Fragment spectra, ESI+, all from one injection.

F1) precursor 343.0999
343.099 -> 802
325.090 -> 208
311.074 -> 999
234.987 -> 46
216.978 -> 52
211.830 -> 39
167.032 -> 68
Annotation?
Ion C13H20NaO9+, likely [M+Na]+ of C13H20O9; structure open. (p = 0.87). Retention time: 0.3 min.
Peaks: 343.099 C13H20NaO9+ precursor; 325.090 C13H18NaO8+ (loss of H2O); 311.074 C12H16NaO8+ (loss of CH4O); 167.032 C6H8NaO4+ (loss of C7H12O5)

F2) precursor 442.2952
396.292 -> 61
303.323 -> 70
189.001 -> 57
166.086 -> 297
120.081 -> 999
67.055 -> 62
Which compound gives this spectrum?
Ion C27H40NO4+, likely [M+H]+ of C27H39NO4; structure open. Class: Carboxylic acids and derivatives. (p = 0.87). Retention time: 4.5 min.
Peaks: 396.292 C26H38NO2+ (loss of CH2O2); 166.086 C9H12NO2+; 120.081 C8H10N+; 67.055 C5H7+

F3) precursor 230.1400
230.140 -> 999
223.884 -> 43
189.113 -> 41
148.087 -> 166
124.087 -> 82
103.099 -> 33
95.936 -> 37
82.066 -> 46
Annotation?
Ion C12H16N5+, likely [M+H]+ of C12H15N5; structure open. Class: Diazines. (p = 0.94). Retention time: 8.2 min.
Structure candidates for C12H15N5 [M+H]+, most likely first: Cc1cc(C)nc(Nc2nc(C)cc(C)n2)n1: 48%; Cc1cc(Nc2cc(C)nc(C)n2)nc(C)n1: 6%; Cc1cc(Nc2nc(C)cc(C)n2)nc(C)n1 (in silico): 5%; other: 41%
Peaks: 230.140 C12H16N5+ precursor; 189.113 C10H13N4+ (loss of C2H3N); 148.087 C8H10N3+ (loss of C4H6N2); 124.087 C6H10N3+ (loss of C6H6N2); 82.066 C5H8N+ (loss of C7H8N4)

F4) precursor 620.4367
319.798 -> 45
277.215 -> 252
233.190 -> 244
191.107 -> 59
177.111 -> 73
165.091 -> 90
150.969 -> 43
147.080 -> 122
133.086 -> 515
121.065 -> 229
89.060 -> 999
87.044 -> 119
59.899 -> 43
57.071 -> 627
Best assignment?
Ion C32H62NO10+, likely [M+NH4]+ of C32H58O10; structure open. (p = 0.97). Retention time: 5.7 min.
Structure candidates for C32H58O10 [M+NH4]+, most likely first: Igepal CA, CC(C)(C)CC(C)(C)c1ccc(OCCOCCOCCOCCOCCOCCOCCOCCOCCO)cc1: 48%; CCCCCCCCc1ccc(OCCOCCOCCOCCOCCOCCOCCOCCOCCO)cc1: 10%; other: 42%
Peaks: 233.190 C16H25O+; 191.107 C12H15O2+; 165.091 C10H13O2+; 147.080 C10H11O+; 133.086 C6H13O3+; 121.065 C8H9O+; 89.060 C4H9O2+; 87.044 C4H7O2+; 57.071 C4H9+

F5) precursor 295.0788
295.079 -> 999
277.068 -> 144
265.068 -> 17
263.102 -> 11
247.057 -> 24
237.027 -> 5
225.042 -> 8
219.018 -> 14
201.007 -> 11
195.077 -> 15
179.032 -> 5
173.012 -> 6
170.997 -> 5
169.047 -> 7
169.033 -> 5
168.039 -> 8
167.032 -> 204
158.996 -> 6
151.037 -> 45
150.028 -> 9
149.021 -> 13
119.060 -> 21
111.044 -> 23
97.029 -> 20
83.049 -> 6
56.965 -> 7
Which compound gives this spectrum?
Ion C12H16NaO7+, likely [M+Na]+ of C12H16O7; structure open. (p = 0.94). Retention time: 0.3 min.
Peaks: 295.079 C12H16NaO7+ precursor; 277.068 C12H14NaO6+ (loss of H2O); 265.068 C11H14NaO6+ (loss of CH2O); 247.057 C11H12NaO5+ (loss of CH4O2); 167.032 C6H8NaO4+ (loss of C6H8O3); 151.037 C6H8NaO3+ (loss of C6H8O4); 149.021 C6H6NaO3+ (loss of C6H10O4); 111.044 C6H7O2+ (loss of C6H9NaO5); 97.029 C5H5O2+ (loss of C7H11NaO5)

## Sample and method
Organisms in the study include: Botrytis cinerea, Bacillus subtilis
MS platform: Q Exactive HF
Run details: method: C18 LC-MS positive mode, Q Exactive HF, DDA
Study: Botrytis-Bacillus - Interaction
Keywords: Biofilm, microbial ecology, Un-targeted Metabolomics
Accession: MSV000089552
